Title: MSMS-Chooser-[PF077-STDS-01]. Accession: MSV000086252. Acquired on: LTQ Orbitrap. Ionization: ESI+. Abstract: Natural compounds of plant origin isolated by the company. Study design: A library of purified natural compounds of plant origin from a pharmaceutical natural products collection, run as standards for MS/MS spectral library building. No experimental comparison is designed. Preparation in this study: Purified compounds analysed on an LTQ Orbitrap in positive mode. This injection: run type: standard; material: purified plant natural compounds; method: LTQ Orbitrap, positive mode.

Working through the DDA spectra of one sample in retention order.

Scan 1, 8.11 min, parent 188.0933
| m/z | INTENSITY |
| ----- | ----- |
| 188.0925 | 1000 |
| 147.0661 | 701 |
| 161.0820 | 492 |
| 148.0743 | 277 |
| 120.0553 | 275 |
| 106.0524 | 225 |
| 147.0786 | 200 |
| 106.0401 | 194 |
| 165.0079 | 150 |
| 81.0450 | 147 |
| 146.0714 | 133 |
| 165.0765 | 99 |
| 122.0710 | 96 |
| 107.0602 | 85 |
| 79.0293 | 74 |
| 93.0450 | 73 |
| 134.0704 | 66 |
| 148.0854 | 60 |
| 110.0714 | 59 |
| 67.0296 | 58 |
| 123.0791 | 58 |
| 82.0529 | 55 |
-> Ion formula C9H10N5+; adduct and structure open.
Peak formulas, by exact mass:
  m/z 188.0925 C9H10N5+ precursor
  m/z 161.0820 C8H9N4+
  m/z 148.0854 C8H10N3+
  m/z 147.0661 C7H7N4+
  m/z 146.0714 C8H8N3+
  m/z 134.0704 C7H8N3+
  m/z 122.0710 C6H8N3+
  m/z 120.0553 C6H6N3+
  m/z 110.0714 C5H8N3+
  m/z 107.0602 C6H7N2+
  m/z 106.0401 C5H4N3+
  m/z 93.0450 C5H5N2+
  m/z 81.0450 C4H5N2+
  m/z 79.0293 C4H3N2+
  m/z 67.0296 C3H3N2+

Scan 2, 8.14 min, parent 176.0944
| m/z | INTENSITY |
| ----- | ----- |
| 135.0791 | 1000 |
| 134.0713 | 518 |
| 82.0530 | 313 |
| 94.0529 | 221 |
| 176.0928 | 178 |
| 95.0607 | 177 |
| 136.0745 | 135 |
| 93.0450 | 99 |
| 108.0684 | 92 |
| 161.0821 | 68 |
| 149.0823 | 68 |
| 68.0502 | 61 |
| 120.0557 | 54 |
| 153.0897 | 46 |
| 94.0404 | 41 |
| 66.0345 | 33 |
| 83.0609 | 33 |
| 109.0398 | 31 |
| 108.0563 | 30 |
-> Ion formula C8H10N5+; adduct and structure open.
Peak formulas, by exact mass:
  m/z 176.0928 C8H10N5+ precursor
  m/z 149.0823 C7H9N4+
  m/z 134.0713 C7H8N3+
  m/z 120.0557 C6H6N3+
  m/z 95.0607 C5H7N2+
  m/z 94.0404 C4H4N3+
  m/z 93.0450 C5H5N2+
  m/z 68.0502 C4H6N+

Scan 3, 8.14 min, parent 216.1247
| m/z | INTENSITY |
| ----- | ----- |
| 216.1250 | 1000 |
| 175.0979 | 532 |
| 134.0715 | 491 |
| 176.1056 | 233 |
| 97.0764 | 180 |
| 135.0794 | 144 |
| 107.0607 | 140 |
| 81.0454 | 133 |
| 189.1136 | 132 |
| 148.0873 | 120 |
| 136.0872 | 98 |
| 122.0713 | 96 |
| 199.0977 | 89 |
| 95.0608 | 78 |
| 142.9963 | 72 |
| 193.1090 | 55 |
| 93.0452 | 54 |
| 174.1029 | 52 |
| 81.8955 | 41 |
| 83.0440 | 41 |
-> Ion formula C11H14N5+; adduct and structure open.
Peak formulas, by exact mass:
  m/z 216.1250 C11H14N5+ precursor
  m/z 199.0977 C11H11N4+
  m/z 189.1136 C10H13N4+
  m/z 175.0979 C9H11N4+
  m/z 174.1029 C10H12N3+
  m/z 148.0873 C8H10N3+
  m/z 136.0872 C7H10N3+
  m/z 134.0715 C7H8N3+
  m/z 122.0713 C6H8N3+
  m/z 107.0607 C6H7N2+
  m/z 97.0764 C5H9N2+
  m/z 95.0608 C5H7N2+
  m/z 93.0452 C5H5N2+
  m/z 81.0454 C4H5N2+

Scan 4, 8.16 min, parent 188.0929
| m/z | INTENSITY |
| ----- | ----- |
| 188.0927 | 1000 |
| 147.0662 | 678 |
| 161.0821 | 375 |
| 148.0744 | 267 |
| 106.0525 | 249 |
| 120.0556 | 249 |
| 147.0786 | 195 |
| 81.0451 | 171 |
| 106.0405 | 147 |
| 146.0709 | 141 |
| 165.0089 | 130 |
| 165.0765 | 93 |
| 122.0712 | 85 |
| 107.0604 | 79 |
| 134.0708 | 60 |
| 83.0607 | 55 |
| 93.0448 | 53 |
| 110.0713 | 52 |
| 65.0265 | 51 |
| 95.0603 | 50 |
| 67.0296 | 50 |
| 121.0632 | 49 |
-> Ion formula C9H10N5+; adduct and structure open.
Peak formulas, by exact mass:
  m/z 188.0927 C9H10N5+ precursor
  m/z 161.0821 C8H9N4+
  m/z 147.0662 C7H7N4+
  m/z 146.0709 C8H8N3+
  m/z 134.0708 C7H8N3+
  m/z 122.0712 C6H8N3+
  m/z 120.0556 C6H6N3+
  m/z 110.0713 C5H8N3+
  m/z 107.0604 C6H7N2+
  m/z 106.0405 C5H4N3+
  m/z 95.0603 C5H7N2+
  m/z 93.0448 C5H5N2+
  m/z 83.0607 C4H7N2+
  m/z 81.0451 C4H5N2+
  m/z 67.0296 C3H3N2+

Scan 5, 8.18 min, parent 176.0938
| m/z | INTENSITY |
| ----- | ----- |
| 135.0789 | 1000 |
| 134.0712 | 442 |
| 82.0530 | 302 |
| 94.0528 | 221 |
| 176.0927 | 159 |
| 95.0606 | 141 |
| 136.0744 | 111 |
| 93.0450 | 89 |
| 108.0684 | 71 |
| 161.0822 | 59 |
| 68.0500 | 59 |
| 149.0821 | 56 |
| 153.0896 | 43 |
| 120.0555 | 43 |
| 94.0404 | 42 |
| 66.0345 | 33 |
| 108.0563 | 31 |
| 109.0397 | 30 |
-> Ion formula C8H10N5+; adduct and structure open.
Peak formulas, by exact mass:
  m/z 176.0927 C8H10N5+ precursor
  m/z 149.0821 C7H9N4+
  m/z 134.0712 C7H8N3+
  m/z 120.0555 C6H6N3+
  m/z 95.0606 C5H7N2+
  m/z 94.0404 C4H4N3+
  m/z 93.0450 C5H5N2+
  m/z 68.0500 C4H6N+

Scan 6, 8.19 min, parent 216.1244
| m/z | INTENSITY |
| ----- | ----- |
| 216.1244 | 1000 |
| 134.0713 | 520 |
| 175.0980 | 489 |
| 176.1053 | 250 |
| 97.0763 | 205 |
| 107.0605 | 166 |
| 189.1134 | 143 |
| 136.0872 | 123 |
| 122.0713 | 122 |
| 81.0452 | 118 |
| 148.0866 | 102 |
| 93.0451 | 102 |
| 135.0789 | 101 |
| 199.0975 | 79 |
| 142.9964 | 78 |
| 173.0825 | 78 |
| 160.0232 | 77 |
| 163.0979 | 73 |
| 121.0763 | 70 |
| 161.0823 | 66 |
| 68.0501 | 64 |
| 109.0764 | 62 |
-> Ion formula C11H14N5+; adduct and structure open.
Peak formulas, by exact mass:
  m/z 216.1244 C11H14N5+ precursor
  m/z 199.0975 C11H11N4+
  m/z 189.1134 C10H13N4+
  m/z 175.0980 C9H11N4+
  m/z 173.0825 C9H9N4+
  m/z 163.0979 C8H11N4+
  m/z 161.0823 C8H9N4+
  m/z 148.0866 C8H10N3+
  m/z 136.0872 C7H10N3+
  m/z 134.0713 C7H8N3+
  m/z 122.0713 C6H8N3+
  m/z 121.0763 C7H9N2+
  m/z 109.0764 C6H9N2+
  m/z 107.0605 C6H7N2+
  m/z 97.0763 C5H9N2+
  m/z 93.0451 C5H5N2+
  m/z 81.0452 C4H5N2+
  m/z 68.0501 C4H6N+

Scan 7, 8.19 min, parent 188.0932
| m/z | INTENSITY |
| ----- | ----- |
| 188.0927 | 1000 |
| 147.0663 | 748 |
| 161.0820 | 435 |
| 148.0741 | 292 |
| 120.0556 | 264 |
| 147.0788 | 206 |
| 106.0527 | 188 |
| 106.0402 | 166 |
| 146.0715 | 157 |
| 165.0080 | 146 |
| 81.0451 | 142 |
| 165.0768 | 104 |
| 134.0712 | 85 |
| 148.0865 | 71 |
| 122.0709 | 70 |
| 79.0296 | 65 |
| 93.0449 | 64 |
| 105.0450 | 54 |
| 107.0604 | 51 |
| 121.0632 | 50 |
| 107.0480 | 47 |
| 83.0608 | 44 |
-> Ion formula C9H10N5+; adduct and structure open.
Peak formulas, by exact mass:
  m/z 188.0927 C9H10N5+ precursor
  m/z 161.0820 C8H9N4+
  m/z 148.0865 C8H10N3+
  m/z 147.0663 C7H7N4+
  m/z 146.0715 C8H8N3+
  m/z 134.0712 C7H8N3+
  m/z 122.0709 C6H8N3+
  m/z 120.0556 C6H6N3+
  m/z 107.0604 C6H7N2+
  m/z 106.0402 C5H4N3+
  m/z 105.0450 C6H5N2+
  m/z 93.0449 C5H5N2+
  m/z 83.0608 C4H7N2+
  m/z 81.0451 C4H5N2+
  m/z 79.0296 C4H3N2+

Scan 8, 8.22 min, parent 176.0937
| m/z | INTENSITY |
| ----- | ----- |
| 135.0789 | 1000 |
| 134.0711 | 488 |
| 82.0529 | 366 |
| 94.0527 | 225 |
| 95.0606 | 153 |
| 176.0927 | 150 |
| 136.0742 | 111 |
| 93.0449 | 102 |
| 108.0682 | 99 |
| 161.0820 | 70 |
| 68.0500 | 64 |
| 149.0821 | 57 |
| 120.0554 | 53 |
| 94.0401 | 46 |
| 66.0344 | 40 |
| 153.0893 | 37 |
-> Ion formula C8H10N5+; adduct and structure open.
Peak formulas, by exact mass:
  m/z 176.0927 C8H10N5+ precursor
  m/z 149.0821 C7H9N4+
  m/z 134.0711 C7H8N3+
  m/z 120.0554 C6H6N3+
  m/z 95.0606 C5H7N2+
  m/z 94.0401 C4H4N3+
  m/z 93.0449 C5H5N2+
  m/z 68.0500 C4H6N+
  m/z 66.0344 C4H4N+

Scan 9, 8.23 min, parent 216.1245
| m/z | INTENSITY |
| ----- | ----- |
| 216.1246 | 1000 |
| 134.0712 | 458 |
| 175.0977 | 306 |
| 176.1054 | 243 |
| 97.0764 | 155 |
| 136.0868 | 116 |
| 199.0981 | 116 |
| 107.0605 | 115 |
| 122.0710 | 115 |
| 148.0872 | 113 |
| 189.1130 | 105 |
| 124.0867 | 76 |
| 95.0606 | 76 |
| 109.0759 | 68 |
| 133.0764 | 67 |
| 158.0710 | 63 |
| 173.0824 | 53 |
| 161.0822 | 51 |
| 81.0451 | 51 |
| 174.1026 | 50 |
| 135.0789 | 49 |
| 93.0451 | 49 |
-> Ion formula C11H14N5+; adduct and structure open.
Peak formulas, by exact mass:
  m/z 216.1246 C11H14N5+ precursor
  m/z 199.0981 C11H11N4+
  m/z 189.1130 C10H13N4+
  m/z 175.0977 C9H11N4+
  m/z 174.1026 C10H12N3+
  m/z 173.0824 C9H9N4+
  m/z 161.0822 C8H9N4+
  m/z 158.0710 C9H8N3+
  m/z 148.0872 C8H10N3+
  m/z 136.0868 C7H10N3+
  m/z 134.0712 C7H8N3+
  m/z 133.0764 C8H9N2+
  m/z 124.0867 C6H10N3+
  m/z 122.0710 C6H8N3+
  m/z 109.0759 C6H9N2+
  m/z 107.0605 C6H7N2+
  m/z 97.0764 C5H9N2+
  m/z 95.0606 C5H7N2+
  m/z 93.0451 C5H5N2+
  m/z 81.0451 C4H5N2+

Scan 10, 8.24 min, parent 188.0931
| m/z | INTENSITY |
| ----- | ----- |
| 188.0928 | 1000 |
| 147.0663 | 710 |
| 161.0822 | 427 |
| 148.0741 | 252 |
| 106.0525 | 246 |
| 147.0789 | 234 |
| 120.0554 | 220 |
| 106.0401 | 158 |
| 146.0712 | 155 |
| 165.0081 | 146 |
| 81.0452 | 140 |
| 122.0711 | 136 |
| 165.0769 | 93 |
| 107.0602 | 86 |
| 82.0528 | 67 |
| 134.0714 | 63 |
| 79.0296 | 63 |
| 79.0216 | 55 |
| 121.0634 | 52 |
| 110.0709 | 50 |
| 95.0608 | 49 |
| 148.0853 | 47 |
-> Ion formula C9H10N5+; adduct and structure open.
Peak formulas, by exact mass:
  m/z 188.0928 C9H10N5+ precursor
  m/z 161.0822 C8H9N4+
  m/z 147.0663 C7H7N4+
  m/z 146.0712 C8H8N3+
  m/z 134.0714 C7H8N3+
  m/z 122.0711 C6H8N3+
  m/z 120.0554 C6H6N3+
  m/z 110.0709 C5H8N3+
  m/z 107.0602 C6H7N2+
  m/z 106.0401 C5H4N3+
  m/z 95.0608 C5H7N2+
  m/z 81.0452 C4H5N2+
  m/z 79.0296 C4H3N2+

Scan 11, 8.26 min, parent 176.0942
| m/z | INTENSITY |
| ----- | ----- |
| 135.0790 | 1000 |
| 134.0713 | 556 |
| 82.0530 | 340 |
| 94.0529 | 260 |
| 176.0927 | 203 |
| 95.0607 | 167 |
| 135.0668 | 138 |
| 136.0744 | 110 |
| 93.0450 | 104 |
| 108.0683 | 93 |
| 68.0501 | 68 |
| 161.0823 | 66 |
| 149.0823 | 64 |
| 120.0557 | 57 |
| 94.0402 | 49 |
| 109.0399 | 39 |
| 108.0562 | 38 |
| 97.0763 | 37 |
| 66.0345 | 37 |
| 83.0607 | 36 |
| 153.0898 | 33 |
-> Ion formula C8H10N5+; adduct and structure open.
Peak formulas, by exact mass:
  m/z 176.0927 C8H10N5+ precursor
  m/z 149.0823 C7H9N4+
  m/z 135.0668 C6H7N4+
  m/z 134.0713 C7H8N3+
  m/z 120.0557 C6H6N3+
  m/z 95.0607 C5H7N2+
  m/z 94.0402 C4H4N3+
  m/z 93.0450 C5H5N2+
  m/z 68.0501 C4H6N+

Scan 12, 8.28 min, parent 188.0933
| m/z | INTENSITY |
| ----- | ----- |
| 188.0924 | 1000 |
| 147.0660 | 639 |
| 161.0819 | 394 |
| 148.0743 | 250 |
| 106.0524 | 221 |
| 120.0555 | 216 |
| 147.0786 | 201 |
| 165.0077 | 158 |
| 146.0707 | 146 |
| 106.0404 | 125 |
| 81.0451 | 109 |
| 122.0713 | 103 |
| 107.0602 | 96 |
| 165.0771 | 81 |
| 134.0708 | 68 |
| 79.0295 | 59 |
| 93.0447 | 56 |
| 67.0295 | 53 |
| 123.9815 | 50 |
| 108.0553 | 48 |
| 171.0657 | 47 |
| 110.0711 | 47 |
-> Ion formula C9H10N5+; adduct and structure open.
Peak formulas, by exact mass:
  m/z 188.0924 C9H10N5+ precursor
  m/z 171.0657 C9H7N4+
  m/z 161.0819 C8H9N4+
  m/z 147.0660 C7H7N4+
  m/z 146.0707 C8H8N3+
  m/z 134.0708 C7H8N3+
  m/z 122.0713 C6H8N3+
  m/z 120.0555 C6H6N3+
  m/z 110.0711 C5H8N3+
  m/z 107.0602 C6H7N2+
  m/z 106.0404 C5H4N3+
  m/z 93.0447 C5H5N2+
  m/z 81.0451 C4H5N2+
  m/z 79.0295 C4H3N2+
  m/z 67.0295 C3H3N2+

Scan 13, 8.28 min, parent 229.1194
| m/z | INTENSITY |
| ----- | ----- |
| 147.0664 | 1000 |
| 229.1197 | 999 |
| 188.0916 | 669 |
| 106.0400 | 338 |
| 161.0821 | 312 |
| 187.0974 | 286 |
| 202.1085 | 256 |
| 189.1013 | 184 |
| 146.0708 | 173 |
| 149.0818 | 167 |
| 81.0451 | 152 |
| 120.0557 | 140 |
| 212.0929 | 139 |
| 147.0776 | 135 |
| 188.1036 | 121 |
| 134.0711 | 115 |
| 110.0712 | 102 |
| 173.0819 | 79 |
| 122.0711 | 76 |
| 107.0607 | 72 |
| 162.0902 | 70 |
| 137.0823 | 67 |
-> Ion formula C11H13N6+; adduct and structure open. Another ion of the same compound would help confirm this.
Peak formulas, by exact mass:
  m/z 229.1197 C11H13N6+ precursor
  m/z 212.0929 C11H10N5+
  m/z 202.1085 C10H12N5+
  m/z 188.0916 C9H10N5+
  m/z 187.0974 C10H11N4+
  m/z 173.0819 C9H9N4+
  m/z 161.0821 C8H9N4+
  m/z 149.0818 C7H9N4+
  m/z 147.0664 C7H7N4+
  m/z 146.0708 C8H8N3+
  m/z 137.0823 C6H9N4+
  m/z 134.0711 C7H8N3+
  m/z 122.0711 C6H8N3+
  m/z 120.0557 C6H6N3+
  m/z 110.0712 C5H8N3+
  m/z 107.0607 C6H7N2+
  m/z 106.0400 C5H4N3+
  m/z 81.0451 C4H5N2+

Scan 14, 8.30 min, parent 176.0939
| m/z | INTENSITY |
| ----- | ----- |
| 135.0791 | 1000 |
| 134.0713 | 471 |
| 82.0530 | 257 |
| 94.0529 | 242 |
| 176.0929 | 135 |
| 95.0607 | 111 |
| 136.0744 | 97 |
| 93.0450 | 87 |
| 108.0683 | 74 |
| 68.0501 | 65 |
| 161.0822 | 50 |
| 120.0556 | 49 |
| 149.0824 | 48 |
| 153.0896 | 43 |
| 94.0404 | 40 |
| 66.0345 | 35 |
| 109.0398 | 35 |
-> Ion formula C8H10N5+; adduct and structure open.
Peak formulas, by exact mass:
  m/z 176.0929 C8H10N5+ precursor
  m/z 149.0824 C7H9N4+
  m/z 134.0713 C7H8N3+
  m/z 120.0556 C6H6N3+
  m/z 95.0607 C5H7N2+
  m/z 94.0404 C4H4N3+
  m/z 93.0450 C5H5N2+
  m/z 68.0501 C4H6N+

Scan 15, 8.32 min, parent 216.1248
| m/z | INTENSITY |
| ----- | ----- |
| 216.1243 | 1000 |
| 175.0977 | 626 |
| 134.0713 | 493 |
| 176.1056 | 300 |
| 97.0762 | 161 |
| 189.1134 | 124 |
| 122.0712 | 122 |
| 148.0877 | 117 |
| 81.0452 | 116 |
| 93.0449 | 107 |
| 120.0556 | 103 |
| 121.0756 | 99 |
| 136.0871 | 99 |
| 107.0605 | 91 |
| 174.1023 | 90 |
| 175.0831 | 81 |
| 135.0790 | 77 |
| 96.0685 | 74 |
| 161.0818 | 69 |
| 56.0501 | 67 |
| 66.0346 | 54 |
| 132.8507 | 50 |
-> Ion formula C11H14N5+; adduct and structure open.
Peak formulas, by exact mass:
  m/z 216.1243 C11H14N5+ precursor
  m/z 189.1134 C10H13N4+
  m/z 175.0977 C9H11N4+
  m/z 174.1023 C10H12N3+
  m/z 161.0818 C8H9N4+
  m/z 148.0877 C8H10N3+
  m/z 136.0871 C7H10N3+
  m/z 134.0713 C7H8N3+
  m/z 122.0712 C6H8N3+
  m/z 121.0756 C7H9N2+
  m/z 120.0556 C6H6N3+
  m/z 107.0605 C6H7N2+
  m/z 97.0762 C5H9N2+
  m/z 93.0449 C5H5N2+
  m/z 81.0452 C4H5N2+
  m/z 66.0346 C4H4N+
  m/z 56.0501 C3H6N+

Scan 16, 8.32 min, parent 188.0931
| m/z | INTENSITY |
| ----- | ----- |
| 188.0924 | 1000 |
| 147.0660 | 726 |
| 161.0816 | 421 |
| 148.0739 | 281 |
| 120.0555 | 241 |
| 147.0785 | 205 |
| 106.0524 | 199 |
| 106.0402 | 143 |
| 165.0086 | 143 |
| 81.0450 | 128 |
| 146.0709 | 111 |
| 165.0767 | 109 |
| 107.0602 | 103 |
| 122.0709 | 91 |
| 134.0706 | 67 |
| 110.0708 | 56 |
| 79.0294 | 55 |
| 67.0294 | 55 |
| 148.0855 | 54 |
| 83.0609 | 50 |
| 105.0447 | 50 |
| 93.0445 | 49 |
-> Ion formula C9H10N5+; adduct and structure open.
Peak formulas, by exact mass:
  m/z 188.0924 C9H10N5+ precursor
  m/z 161.0816 C8H9N4+
  m/z 148.0855 C8H10N3+
  m/z 147.0660 C7H7N4+
  m/z 146.0709 C8H8N3+
  m/z 134.0706 C7H8N3+
  m/z 122.0709 C6H8N3+
  m/z 120.0555 C6H6N3+
  m/z 110.0708 C5H8N3+
  m/z 107.0602 C6H7N2+
  m/z 106.0402 C5H4N3+
  m/z 105.0447 C6H5N2+
  m/z 93.0445 C5H5N2+
  m/z 83.0609 C4H7N2+
  m/z 81.0450 C4H5N2+
  m/z 79.0294 C4H3N2+
  m/z 67.0294 C3H3N2+

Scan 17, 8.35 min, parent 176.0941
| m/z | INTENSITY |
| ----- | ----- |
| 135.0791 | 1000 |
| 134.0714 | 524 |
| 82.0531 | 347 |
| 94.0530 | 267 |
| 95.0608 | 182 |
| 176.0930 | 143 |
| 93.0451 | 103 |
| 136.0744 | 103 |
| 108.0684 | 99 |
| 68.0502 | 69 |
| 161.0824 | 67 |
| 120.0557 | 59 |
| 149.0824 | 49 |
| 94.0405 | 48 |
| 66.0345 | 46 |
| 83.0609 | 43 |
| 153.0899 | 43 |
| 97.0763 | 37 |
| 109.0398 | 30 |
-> Ion formula C8H10N5+; adduct and structure open.
Peak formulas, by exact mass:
  m/z 176.0930 C8H10N5+ precursor
  m/z 149.0824 C7H9N4+
  m/z 134.0714 C7H8N3+
  m/z 120.0557 C6H6N3+
  m/z 95.0608 C5H7N2+
  m/z 94.0405 C4H4N3+
  m/z 93.0451 C5H5N2+
  m/z 83.0609 C4H7N2+
  m/z 68.0502 C4H6N+
  m/z 66.0345 C4H4N+

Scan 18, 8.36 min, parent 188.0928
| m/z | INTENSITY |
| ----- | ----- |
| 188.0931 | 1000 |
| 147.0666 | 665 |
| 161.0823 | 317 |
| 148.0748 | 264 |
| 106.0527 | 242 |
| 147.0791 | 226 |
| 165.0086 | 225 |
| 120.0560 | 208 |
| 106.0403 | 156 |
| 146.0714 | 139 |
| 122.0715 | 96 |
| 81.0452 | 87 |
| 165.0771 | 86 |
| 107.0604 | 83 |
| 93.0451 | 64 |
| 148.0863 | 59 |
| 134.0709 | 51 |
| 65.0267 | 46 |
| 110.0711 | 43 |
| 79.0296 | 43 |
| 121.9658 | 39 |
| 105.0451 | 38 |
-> Ion formula C9H10N5+; adduct and structure open.
Peak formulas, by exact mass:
  m/z 188.0931 C9H10N5+ precursor
  m/z 161.0823 C8H9N4+
  m/z 148.0863 C8H10N3+
  m/z 147.0666 C7H7N4+
  m/z 146.0714 C8H8N3+
  m/z 134.0709 C7H8N3+
  m/z 122.0715 C6H8N3+
  m/z 120.0560 C6H6N3+
  m/z 110.0711 C5H8N3+
  m/z 107.0604 C6H7N2+
  m/z 106.0403 C5H4N3+
  m/z 105.0451 C6H5N2+
  m/z 93.0451 C5H5N2+
  m/z 81.0452 C4H5N2+
  m/z 79.0296 C4H3N2+

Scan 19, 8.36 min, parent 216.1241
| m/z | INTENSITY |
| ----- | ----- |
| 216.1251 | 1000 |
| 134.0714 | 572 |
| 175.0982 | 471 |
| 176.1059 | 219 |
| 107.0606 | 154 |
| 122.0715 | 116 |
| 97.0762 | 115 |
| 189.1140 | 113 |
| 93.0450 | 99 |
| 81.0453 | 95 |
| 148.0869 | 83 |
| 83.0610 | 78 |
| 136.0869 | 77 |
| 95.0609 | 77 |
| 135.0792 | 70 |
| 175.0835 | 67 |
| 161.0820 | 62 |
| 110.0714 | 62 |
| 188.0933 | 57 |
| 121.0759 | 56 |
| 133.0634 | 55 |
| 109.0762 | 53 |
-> Ion formula C11H14N5+; adduct and structure open.
Peak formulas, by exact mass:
  m/z 216.1251 C11H14N5+ precursor
  m/z 189.1140 C10H13N4+
  m/z 188.0933 C9H10N5+
  m/z 175.0982 C9H11N4+
  m/z 161.0820 C8H9N4+
  m/z 148.0869 C8H10N3+
  m/z 136.0869 C7H10N3+
  m/z 134.0714 C7H8N3+
  m/z 122.0715 C6H8N3+
  m/z 121.0759 C7H9N2+
  m/z 110.0714 C5H8N3+
  m/z 109.0762 C6H9N2+
  m/z 107.0606 C6H7N2+
  m/z 97.0762 C5H9N2+
  m/z 95.0609 C5H7N2+
  m/z 93.0450 C5H5N2+
  m/z 83.0610 C4H7N2+
  m/z 81.0453 C4H5N2+

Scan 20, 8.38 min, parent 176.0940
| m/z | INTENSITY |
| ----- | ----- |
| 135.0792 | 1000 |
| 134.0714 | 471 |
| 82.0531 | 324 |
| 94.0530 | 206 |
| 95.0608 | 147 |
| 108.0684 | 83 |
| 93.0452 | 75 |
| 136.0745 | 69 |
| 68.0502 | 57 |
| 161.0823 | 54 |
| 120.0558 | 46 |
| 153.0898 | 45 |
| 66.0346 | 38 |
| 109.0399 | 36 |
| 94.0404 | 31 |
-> Ion formula C8H10N5+; adduct and structure open.
Peak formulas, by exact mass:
  m/z 134.0714 C7H8N3+
  m/z 120.0558 C6H6N3+
  m/z 95.0608 C5H7N2+
  m/z 93.0452 C5H5N2+
  m/z 68.0502 C4H6N+

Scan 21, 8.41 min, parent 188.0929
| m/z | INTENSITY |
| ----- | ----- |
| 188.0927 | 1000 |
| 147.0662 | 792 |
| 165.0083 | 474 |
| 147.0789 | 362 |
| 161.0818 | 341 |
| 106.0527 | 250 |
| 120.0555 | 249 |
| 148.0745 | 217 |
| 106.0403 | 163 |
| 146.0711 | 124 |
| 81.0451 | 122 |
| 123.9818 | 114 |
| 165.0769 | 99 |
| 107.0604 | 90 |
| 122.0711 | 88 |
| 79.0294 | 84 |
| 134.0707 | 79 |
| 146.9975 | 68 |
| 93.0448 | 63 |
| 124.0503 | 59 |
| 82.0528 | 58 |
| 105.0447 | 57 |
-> Ion formula C9H10N5+; adduct and structure open.
Peak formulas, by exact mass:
  m/z 188.0927 C9H10N5+ precursor
  m/z 161.0818 C8H9N4+
  m/z 147.0662 C7H7N4+
  m/z 146.0711 C8H8N3+
  m/z 134.0707 C7H8N3+
  m/z 122.0711 C6H8N3+
  m/z 120.0555 C6H6N3+
  m/z 107.0604 C6H7N2+
  m/z 106.0403 C5H4N3+
  m/z 105.0447 C6H5N2+
  m/z 93.0448 C5H5N2+
  m/z 81.0451 C4H5N2+
  m/z 79.0294 C4H3N2+

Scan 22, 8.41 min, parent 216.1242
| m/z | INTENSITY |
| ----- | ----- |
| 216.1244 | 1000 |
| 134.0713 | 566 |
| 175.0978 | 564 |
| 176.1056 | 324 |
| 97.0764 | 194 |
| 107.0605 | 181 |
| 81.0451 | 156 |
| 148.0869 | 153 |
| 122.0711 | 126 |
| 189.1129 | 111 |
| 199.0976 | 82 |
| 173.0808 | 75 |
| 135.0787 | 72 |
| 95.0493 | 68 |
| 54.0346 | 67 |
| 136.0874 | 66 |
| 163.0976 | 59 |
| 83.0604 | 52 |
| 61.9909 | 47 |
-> Ion formula C11H14N5+; adduct and structure open.
Peak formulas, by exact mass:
  m/z 216.1244 C11H14N5+ precursor
  m/z 199.0976 C11H11N4+
  m/z 189.1129 C10H13N4+
  m/z 175.0978 C9H11N4+
  m/z 173.0808 C9H9N4+
  m/z 163.0976 C8H11N4+
  m/z 148.0869 C8H10N3+
  m/z 136.0874 C7H10N3+
  m/z 134.0713 C7H8N3+
  m/z 122.0711 C6H8N3+
  m/z 107.0605 C6H7N2+
  m/z 97.0764 C5H9N2+
  m/z 83.0604 C4H7N2+
  m/z 81.0451 C4H5N2+
  m/z 54.0346 C3H4N+

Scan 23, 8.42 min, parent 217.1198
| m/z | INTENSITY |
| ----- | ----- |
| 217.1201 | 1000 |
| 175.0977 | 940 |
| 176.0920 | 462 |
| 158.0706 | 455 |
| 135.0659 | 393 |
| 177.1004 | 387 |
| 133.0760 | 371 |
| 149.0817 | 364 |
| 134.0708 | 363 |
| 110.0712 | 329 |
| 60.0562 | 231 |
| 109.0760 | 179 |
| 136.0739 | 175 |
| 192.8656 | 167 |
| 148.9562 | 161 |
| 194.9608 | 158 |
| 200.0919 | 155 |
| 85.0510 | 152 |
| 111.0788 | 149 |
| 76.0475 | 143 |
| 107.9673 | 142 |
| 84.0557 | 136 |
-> Ion formula C10H13N6+; adduct and structure open.
Peak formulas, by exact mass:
  m/z 217.1201 C10H13N6+ precursor
  m/z 200.0919 C10H10N5+
  m/z 176.0920 C8H10N5+
  m/z 175.0977 C9H11N4+
  m/z 158.0706 C9H8N3+
  m/z 149.0817 C7H9N4+
  m/z 135.0659 C6H7N4+
  m/z 134.0708 C7H8N3+
  m/z 133.0760 C8H9N2+
  m/z 110.0712 C5H8N3+
  m/z 109.0760 C6H9N2+
  m/z 84.0557 C3H6N3+
